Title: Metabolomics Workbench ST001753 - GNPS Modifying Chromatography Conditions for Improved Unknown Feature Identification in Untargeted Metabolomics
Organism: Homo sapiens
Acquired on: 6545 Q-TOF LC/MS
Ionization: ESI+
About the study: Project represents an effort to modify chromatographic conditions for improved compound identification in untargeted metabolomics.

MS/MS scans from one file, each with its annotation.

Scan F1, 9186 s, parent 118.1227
44.0497 | 100 <C2H6N+ (C4H10O lost)>,
45.0335 | 35 <C2H5O+ (C4H11N lost)>,
46.0648 | 7 <C2H8N+ (C4H8O lost)>,
58.0646 | 17 <C3H8N+ (C3H8O lost)>,
59.0726 | 9,
72.0803 | 67 <C4H10N+ (C2H6O lost)>,
74.0959 | 23 <C4H12N+ (C2H4O lost)>,
100.1115 | 40 <C6H14N+ (H2O lost)>,
118.1218 | 26 <C6H16NO+ precursor>
Annotation: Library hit: N,N-Diethylethanolamine; C6H15NO; [M+H]+; CCN(CC)CCO.

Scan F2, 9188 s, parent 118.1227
44.0496 | 100 <C2H6N+ (C4H10O lost)>,
45.0336 | 41 <C2H5O+ (C4H11N lost)>,
46.0648 | 11 <C2H8N+ (C4H8O lost)>,
58.0647 | 12 <C3H8N+ (C3H8O lost)>,
59.0732 | 8,
72.0804 | 84 <C4H10N+ (C2H6O lost)>,
74.0964 | 25 <C4H12N+ (C2H4O lost)>,
100.1117 | 49 <C6H14N+ (H2O lost)>,
118.1217 | 31 <C6H16NO+ precursor>
Annotation: [M+H]+, C6H15NO, CCN(CC)CCO, N,N-Diethylethanolamine [level 2]

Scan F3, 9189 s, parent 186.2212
41.0389 | 20,
57.0700 | 38 <C4H9+ (*CCCC)>,
74.0968 | 30 <C4H12N+>,
128.1422 | 5 <C8H18N+ (*N(CCCC)CCCC)>,
130.1588 | 54 <C8H20N+ (*N(CCCC)CCCC)>,
186.2207 | 100 <C12H28N+ precursor>
Annotation: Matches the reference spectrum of Tributylamine. Formula C12H27N, ion [M+H]+, structure CCCCN(CCCC)CCCC. No standard was run, so an isomer is possible.

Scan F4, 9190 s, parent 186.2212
41.0388 | 18,
57.0702 | 38 <C4H9+ (*CCCC)>,
74.0966 | 17 <C4H12N+>,
128.1424 | 4 <C8H18N+ (*N(CCCC)CCCC)>,
130.1586 | 37 <C8H20N+ (*N(CCCC)CCCC)>,
186.2209 | 100 <C12H28N+ precursor>
Annotation: Putatively Tributylamine (C12H27N, [M+H]+): CCCCN(CCCC)CCCC

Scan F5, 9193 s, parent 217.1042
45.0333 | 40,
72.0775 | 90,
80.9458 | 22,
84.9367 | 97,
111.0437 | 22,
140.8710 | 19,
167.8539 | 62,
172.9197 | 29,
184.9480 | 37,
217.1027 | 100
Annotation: No annotation.

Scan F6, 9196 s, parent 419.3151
43.0534 | 18 <C3H7+>,
57.0693 | 54 <C4H9+>,
67.0535 | 12 <C5H7+>,
71.0844 | 100 <C5H11+>,
85.1007 | 46 <C6H13+>,
127.1445 | 14,
149.0212 | 66,
171.1315 | 8,
282.9238 | 14,
326.0244 | 9
Annotation: Ion formula C26H43O4+; adduct and structure open. Likely class: Benzene and substituted derivatives. Another ion of the same compound would help confirm this.

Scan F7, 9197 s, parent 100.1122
41.0381 | 9 <C3H5+ (C3H9N lost)>,
44.0493 | 100 <C2H6N+ (C4H8 lost)>,
55.0539 | 45 <C4H7+ (C2H7N lost)>,
58.0275 | 25,
69.0323 | 12,
71.9287 | 25,
71.9495 | 6,
72.0800 | 55 <C4H10N+ (C2H4 lost)>,
72.9365 | 16,
100.1109 | 28 <C6H14N+ precursor>
Annotation: Likely formula C6H13N ([M+H]+, ion C6H14N+).
Ranked candidates for C6H13N [M+H]+: CC1CCCCN1: 13%; Cyclohexylamine, NC1CCCCC1: 6%; 2,5-dimethylpyrrolidine, CC1CCC(C)N1: 3%; none of these: 78%

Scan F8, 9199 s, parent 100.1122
41.0392 | 9 <C3H5+ (C3H9N lost)>,
44.0496 | 100 <C2H6N+ (C4H8 lost)>,
45.0314 | 5,
55.0540 | 39 <C4H7+ (C2H7N lost)>,
58.0287 | 22,
69.0337 | 6,
71.9277 | 12,
72.0801 | 37 <C4H10N+ (C2H4 lost)>,
72.9352 | 6,
100.1108 | 33 <C6H14N+ precursor>
Annotation: Likely formula C6H13N ([M+H]+, ion C6H14N+).
Ranked candidates for C6H13N [M+H]+: CC1CCCCN1: 13%; Cyclohexylamine, NC1CCCCC1: 6%; 2,5-dimethylpyrrolidine, CC1CCC(C)N1: 3%; none of these: 78%

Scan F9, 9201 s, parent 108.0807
41.0385 | 9 <C3H5+ (C4H5N lost)>,
42.0334 | 5 <C2H4N+ (C5H6 lost)>,
65.0383 | 15 <C5H5+ (C2H5N lost)>,
67.0407 | 5,
67.0537 | 26 <C5H7+ (C2H3N lost)>,
80.0495 | 6 <C5H6N+ (C2H4 lost)>,
81.0559 | 4,
92.0487 | 17 <C6H6N+ (CH4 lost)>,
93.0548 | 3,
108.0797 | 100 <C7H10N+ precursor>
Annotation: [M+H]+, C7H9N, Cc1cccc(C)n1, 2,6-Dimethylpyridine [level 2]

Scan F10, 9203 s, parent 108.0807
41.0378 | 4 <C3H5+ (C4H5N lost)>,
42.0338 | 4 <C2H4N+ (C5H6 lost)>,
54.0333 | 1 <C3H4N+ (C4H6 lost)>,
65.0381 | 10 <C5H5+ (C2H5N lost)>,
67.0538 | 34 <C5H7+ (C2H3N lost)>,
92.0482 | 14,
93.0566 | 6 <C6H7N+•>,
108.0800 | 100 <C7H10N+ precursor>
Annotation: Ion formula C7H10N+; adduct and structure open.

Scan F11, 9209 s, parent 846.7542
547.4709 | 24 <C35H63O4+>,
549.4835 | 100 <C35H65O4+>,
550.4920 | 19,
573.4874 | 55 <C37H65O4+>,
574.4929 | 16,
575.5007 | 41 <C37H67O4+>,
601.5225 | 17,
650.8741 | 9,
829.7128 | 11,
846.7526 | 52 <C53H100NO6+ precursor>
Annotation: [M+NH4]+ of TG 50:3, C53H96O6 (rule-based lipid annotation). Only the total of carbons and double bonds is known.

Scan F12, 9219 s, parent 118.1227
44.0497 | 100 <C2H6N+ (C4H10O lost)>,
45.0339 | 52 <C2H5O+ (C4H11N lost)>,
46.0651 | 16 <C2H8N+ (C4H8O lost)>,
58.0649 | 24 <C3H8N+ (C3H8O lost)>,
59.0733 | 6,
72.0807 | 68 <C4H10N+ (C2H6O lost)>,
74.0958 | 22 <C4H12N+ (C2H4O lost)>,
100.1115 | 60 <C6H14N+ (H2O lost)>,
118.1219 | 34 <C6H16NO+ precursor>
Annotation: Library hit: N,N-Diethylethanolamine; C6H15NO; [M+H]+; CCN(CC)CCO.

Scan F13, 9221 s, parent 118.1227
44.0498 | 100 <C2H6N+ (C4H10O lost)>,
45.0337 | 34 <C2H5O+ (C4H11N lost)>,
46.0649 | 8 <C2H8N+ (C4H8O lost)>,
58.0656 | 13 <C3H8N+ (C3H8O lost)>,
59.0736 | 7,
72.0807 | 71 <C4H10N+ (C2H6O lost)>,
74.0961 | 21 <C4H12N+ (C2H4O lost)>,
100.1118 | 43 <C6H14N+ (H2O lost)>,
118.1222 | 32 <C6H16NO+ precursor>
Annotation: C6H15NO, seen as [M+H]+. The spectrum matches N,N-Diethylethanolamine, CCN(CC)CCO (MSI level 2).

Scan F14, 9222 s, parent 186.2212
41.0392 | 10 <C3H5+>,
57.0702 | 20 <C4H9+>,
72.0816 | 2,
74.0970 | 21 <C4H12N+>,
97.0635 | 2,
128.1443 | 4,
130.1586 | 45 <C8H20N+ (C4H8 lost)>,
131.1619 | 2,
186.2213 | 100 <C12H28N+ precursor>
Annotation: Ion formula C12H28N+; adduct and structure open.

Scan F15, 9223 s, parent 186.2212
40.0692 | 2,
41.0390 | 11 <C3H5+>,
44.0498 | 5 <C2H6N+>,
56.9645 | 2,
57.0702 | 38 <C4H9+>,
74.0969 | 17 <C4H12N+>,
76.0764 | 2,
128.1411 | 4,
130.1583 | 46 <C8H20N+ (C4H8 lost)>,
186.2205 | 100 <C12H28N+ precursor>
Annotation: Ion formula C12H28N+; adduct and structure open. Likely class: Organonitrogen compounds.

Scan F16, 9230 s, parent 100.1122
41.0388 | 5 <C3H5+ (C3H9N lost)>,
44.0495 | 100 <C2H6N+ (C4H8 lost)>,
55.0543 | 33 <C4H7+ (C2H7N lost)>,
58.0290 | 18,
69.0331 | 8,
71.9299 | 9,
72.0803 | 45 <C4H10N+ (C2H4 lost)>,
82.0643 | 5,
100.1123 | 19 <C6H14N+ precursor>
Annotation: Likely formula C6H13N ([M+H]+, ion C6H14N+).
Ranked candidates for C6H13N [M+H]+: CC1CCCCN1: 13%; Cyclohexylamine, NC1CCCCC1: 6%; 2,5-dimethylpyrrolidine, CC1CCC(C)N1: 3%; none of these: 78%

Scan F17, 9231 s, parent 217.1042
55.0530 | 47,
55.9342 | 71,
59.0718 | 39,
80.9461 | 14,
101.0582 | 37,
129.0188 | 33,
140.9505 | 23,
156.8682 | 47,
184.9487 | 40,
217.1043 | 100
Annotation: Not annotated.

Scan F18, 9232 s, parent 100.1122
41.0382 | 10 <C3H5+ (C3H9N lost)>,
44.0497 | 100 <C2H6N+ (C4H8 lost)>,
55.0539 | 32 <C4H7+ (C2H7N lost)>,
58.0290 | 37,
67.9338 | 6,
69.0342 | 13,
71.9295 | 8,
72.0806 | 30 <C4H10N+ (C2H4 lost)>,
72.9355 | 9,
100.1116 | 29 <C6H14N+ precursor>
Annotation: Likely formula C6H13N ([M+H]+, ion C6H14N+).
Ranked candidates for C6H13N [M+H]+: CC1CCCCN1: 13%; Cyclohexylamine, NC1CCCCC1: 6%; 2,5-dimethylpyrrolidine, CC1CCC(C)N1: 3%; none of these: 78%

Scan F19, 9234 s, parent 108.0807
41.0384 | 8 <C3H5+ (C4H5N lost)>,
53.0383 | 1,
65.0377 | 19 <C5H5+ (C2H5N lost)>,
67.0539 | 24 <C5H7+ (C2H3N lost)>,
80.0490 | 11 <C5H6N+ (C2H4 lost)>,
81.0573 | 2,
92.0494 | 9 <C6H6N+ (CH4 lost)>,
93.0572 | 4 <C6H7N+•>,
108.0802 | 100 <C7H10N+ precursor>
Annotation: Neutral formula C7H9N ([M+H]+); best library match 2,6-Dimethylpyridine, SMILES Cc1cccc(C)n1.

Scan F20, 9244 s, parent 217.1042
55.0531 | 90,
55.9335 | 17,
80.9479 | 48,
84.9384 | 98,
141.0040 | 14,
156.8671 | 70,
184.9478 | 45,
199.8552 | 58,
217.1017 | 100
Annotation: Unassigned.

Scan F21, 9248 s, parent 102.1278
41.0391 | 8 <C3H5+ (C3H11N lost)>,
44.0502 | 5 <C2H6N+ (C4H10 lost)>,
46.0658 | 41 <C2H8N+ (C4H8 lost)>,
57.0709 | 11,
58.0657 | 100 <C3H8N+ (C3H8 lost)>,
72.0814 | 10 <C4H10N+ (C2H6 lost)>,
74.0970 | 48 <C4H12N+ (C2H4 lost)>,
102.1280 | 56 <C6H16N+ precursor>
Annotation: Ion formula C6H16N+; adduct and structure open.

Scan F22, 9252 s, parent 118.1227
44.0494 | 100 <C2H6N+ (C4H10O lost)>,
45.0335 | 43 <C2H5O+ (C4H11N lost)>,
46.0651 | 16 <C2H8N+ (C4H8O lost)>,
58.0650 | 20 <C3H8N+ (C3H8O lost)>,
59.0726 | 9,
72.0805 | 80 <C4H10N+ (C2H6O lost)>,
74.0960 | 35 <C4H12N+ (C2H4O lost)>,
100.1113 | 53 <C6H14N+ (H2O lost)>,
118.1219 | 33 <C6H16NO+ precursor>
Annotation: [M+H]+, C6H15NO, CCN(CC)CCO, N,N-Diethylethanolamine [level 2]

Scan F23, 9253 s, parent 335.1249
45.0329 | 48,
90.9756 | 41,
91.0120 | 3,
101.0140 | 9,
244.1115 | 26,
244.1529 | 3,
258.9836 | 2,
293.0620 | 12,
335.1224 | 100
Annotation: No confident match or formula.

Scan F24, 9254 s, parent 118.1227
44.0495 | 100 <C2H6N+ (C4H10O lost)>,
45.0336 | 37 <C2H5O+ (C4H11N lost)>,
46.0654 | 6 <C2H8N+ (C4H8O lost)>,
58.0651 | 19 <C3H8N+ (C3H8O lost)>,
59.0726 | 10,
72.0804 | 81 <C4H10N+ (C2H6O lost)>,
74.0964 | 33 <C4H12N+ (C2H4O lost)>,
100.1114 | 52 <C6H14N+ (H2O lost)>,
118.1222 | 34 <C6H16NO+ precursor>
Annotation: Level 2: N,N-Diethylethanolamine | C6H15NO | [M+H]+ | CCN(CC)CCO

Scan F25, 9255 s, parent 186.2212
41.0390 | 19,
57.0701 | 33 <C4H9+ (*CCCC)>,
72.0810 | 3 <C4H10N+>,
74.0966 | 16 <C4H12N+>,
86.0953 | 3 <C5H12N+>,
128.1429 | 7 <C8H18N+ (*N(CCCC)CCCC)>,
130.1588 | 47 <C8H20N+ (*N(CCCC)CCCC)>,
186.2208 | 100 <C12H28N+ precursor>
Annotation: Level 2: Tributylamine | C12H27N | [M+H]+ | C(CCC)N(CCCC)CCCC

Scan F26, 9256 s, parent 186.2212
41.0388 | 11,
57.0699 | 38 <C4H9+ (*CCCC)>,
74.0969 | 17 <C4H12N+>,
75.0988 | 2,
128.1443 | 4,
130.1579 | 41 <C8H20N+ (*N(CCCC)CCCC)>,
186.2210 | 100 <C12H28N+ precursor>
Annotation: [M+H]+ of Tributylamine (C12H27N); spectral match. CCCCN(CCCC)CCCC

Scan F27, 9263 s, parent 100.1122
44.0502 | 100 <C2H6N+ (C4H8 lost)>,
55.0547 | 23 <C4H7+ (C2H7N lost)>,
58.0289 | 28,
69.0339 | 9,
70.0663 | 8,
71.9289 | 8,
72.0813 | 40 <C4H10N+ (C2H4 lost)>,
72.9377 | 8,
83.0850 | 11 <C6H11+ (NH3 lost)>,
100.1120 | 19 <C6H14N+ precursor>
Annotation: Likely formula C6H13N ([M+H]+, ion C6H14N+).
Ranked candidates for C6H13N [M+H]+: CC1CCCCN1: 13%; Cyclohexylamine, NC1CCCCC1: 6%; 2,5-dimethylpyrrolidine, CC1CCC(C)N1: 3%; none of these: 78%

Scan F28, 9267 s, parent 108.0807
41.0391 | 13 <C3H5+ (C4H5N lost)>,
53.0388 | 4,
65.0382 | 24 <C5H5+ (C2H5N lost)>,
67.0548 | 22 <C5H7+ (C2H3N lost)>,
69.0456 | 3,
80.0497 | 7 <C5H6N+ (C2H4 lost)>,
81.0565 | 5,
92.0489 | 3 <C6H6N+ (CH4 lost)>,
93.0568 | 4 <C6H7N+•>,
108.0803 | 100 <C7H10N+ precursor>
Annotation: Formula C7H9N, ion [M+H]+. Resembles 2,6-Dimethylpyridine (Cc1cccc(C)n1) but not peak for peak; possibly an isomer.

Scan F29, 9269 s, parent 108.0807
41.0386 | 4 <C3H5+ (C4H5N lost)>,
65.0386 | 12 <C5H5+ (C2H5N lost)>,
67.0542 | 18 <C5H7+ (C2H3N lost)>,
79.0526 | 3,
80.0492 | 5 <C5H6N+ (C2H4 lost)>,
81.0513 | 3,
92.0491 | 17 <C6H6N+ (CH4 lost)>,
93.0563 | 8 <C6H7N+•>,
106.0639 | 2,
108.0807 | 100 <C7H10N+ precursor>
Annotation: Putatively 2,6-Dimethylpyridine (C7H9N, [M+H]+): Cc1cccc(C)n1 Regioisomers cannot be ruled out by MS2.

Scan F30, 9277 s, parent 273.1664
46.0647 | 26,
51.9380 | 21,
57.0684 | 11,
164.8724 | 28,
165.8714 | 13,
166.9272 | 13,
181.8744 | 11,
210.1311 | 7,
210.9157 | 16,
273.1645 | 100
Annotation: Unknown.

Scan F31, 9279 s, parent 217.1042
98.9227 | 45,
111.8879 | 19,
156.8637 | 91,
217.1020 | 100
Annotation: Unassigned.

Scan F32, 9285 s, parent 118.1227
44.0500 | 100 <C2H6N+ (C4H10O lost)>,
45.0340 | 45 <C2H5O+ (C4H11N lost)>,
46.0659 | 8 <C2H8N+ (C4H8O lost)>,
58.0656 | 22 <C3H8N+ (C3H8O lost)>,
59.0728 | 10,
72.0809 | 65 <C4H10N+ (C2H6O lost)>,
74.0967 | 41 <C4H12N+ (C2H4O lost)>,
100.1119 | 56 <C6H14N+ (H2O lost)>,
118.1227 | 31 <C6H16NO+ precursor>
Annotation: Neutral formula C6H15NO ([M+H]+); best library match N,N-Diethylethanolamine, SMILES CCN(CC)CCO.

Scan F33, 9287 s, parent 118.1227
44.0500 | 100 <C2H6N+ (C4H10O lost)>,
45.0340 | 59 <C2H5O+ (C4H11N lost)>,
46.0652 | 5 <C2H8N+ (C4H8O lost)>,
58.0653 | 23 <C3H8N+ (C3H8O lost)>,
59.0729 | 9,
72.0809 | 81 <C4H10N+ (C2H6O lost)>,
74.0969 | 25 <C4H12N+ (C2H4O lost)>,
100.1123 | 57 <C6H14N+ (H2O lost)>,
118.1224 | 29 <C6H16NO+ precursor>
Annotation: [M+H]+, C6H15NO, CCN(CC)CCO, N,N-Diethylethanolamine [level 2]

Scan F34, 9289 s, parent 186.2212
41.0391 | 9,
44.0499 | 2,
57.0701 | 35 <C4H9+ (*CCCC)>,
74.0969 | 21 <C4H12N+>,
86.0955 | 3 <C5H12N+>,
130.1592 | 49 <C8H20N+ (*N(CCCC)CCCC)>,
186.2207 | 100 <C12H28N+ precursor>
Annotation: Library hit: Tributylamine; C12H27N; [M+H]+; CCCCN(CCCC)CCCC.

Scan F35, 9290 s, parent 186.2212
41.0390 | 12,
57.0699 | 29 <C4H9+ (*CCCC)>,
74.0966 | 12 <C4H12N+>,
128.1443 | 7,
130.1593 | 60 <C8H20N+ (*N(CCCC)CCCC)>,
186.2214 | 100 <C12H28N+ precursor>
Annotation: [M+H]+, C12H27N, CCCCN(CCCC)CCCC, Tributylamine [level 2]

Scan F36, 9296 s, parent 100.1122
41.0390 | 19 <C3H5+ (C3H9N lost)>,
42.0341 | 10 <C2H4N+ (C4H10 lost)>,
44.0493 | 100 <C2H6N+ (C4H8 lost)>,
55.0539 | 95 <C4H7+ (C2H7N lost)>,
56.0494 | 12 <C3H6N+ (C3H8 lost)>,
58.0284 | 66,
69.0337 | 19,
72.0805 | 64 <C4H10N+ (C2H4 lost)>,
72.9364 | 21,
100.1115 | 51 <C6H14N+ precursor>
Annotation: Likely formula C6H13N ([M+H]+, ion C6H14N+).
Ranked candidates for C6H13N [M+H]+: CC1CCCCN1: 13%; Cyclohexylamine, NC1CCCCC1: 6%; 2,5-dimethylpyrrolidine, CC1CCC(C)N1: 3%; none of these: 78%

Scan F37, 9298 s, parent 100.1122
41.0391 | 17 <C3H5+ (C3H9N lost)>,
44.0498 | 100 <C2H6N+ (C4H8 lost)>,
55.0546 | 28 <C4H7+ (C2H7N lost)>,
58.0292 | 36,
69.0337 | 10,
71.9285 | 25,
72.0807 | 42 <C4H10N+ (C2H4 lost)>,
72.9374 | 16,
83.0859 | 6 <C6H11+ (NH3 lost)>,
100.1120 | 25 <C6H14N+ precursor>
Annotation: Likely formula C6H13N ([M+H]+, ion C6H14N+).
Ranked candidates for C6H13N [M+H]+: CC1CCCCN1: 13%; Cyclohexylamine, NC1CCCCC1: 6%; 2,5-dimethylpyrrolidine, CC1CCC(C)N1: 3%; none of these: 78%

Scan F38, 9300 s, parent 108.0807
41.0394 | 13 <C3H5+ (C4H5N lost)>,
42.0340 | 6 <C2H4N+ (C5H6 lost)>,
65.0384 | 13 <C5H5+ (C2H5N lost)>,
67.0539 | 22 <C5H7+ (C2H3N lost)>,
79.0533 | 4 <C6H7+ (CH3N lost)>,
80.0490 | 4 <C5H6N+ (C2H4 lost)>,
81.0571 | 8,
92.0485 | 5 <C6H6N+ (CH4 lost)>,
93.0561 | 6 <C6H7N+•>,
108.0805 | 100 <C7H10N+ precursor>
Annotation: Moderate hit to 2,6-Dimethylpyridine, Cc1cccc(C)n1; C7H9N as [M+H]+. The formula is firmer than the structure.
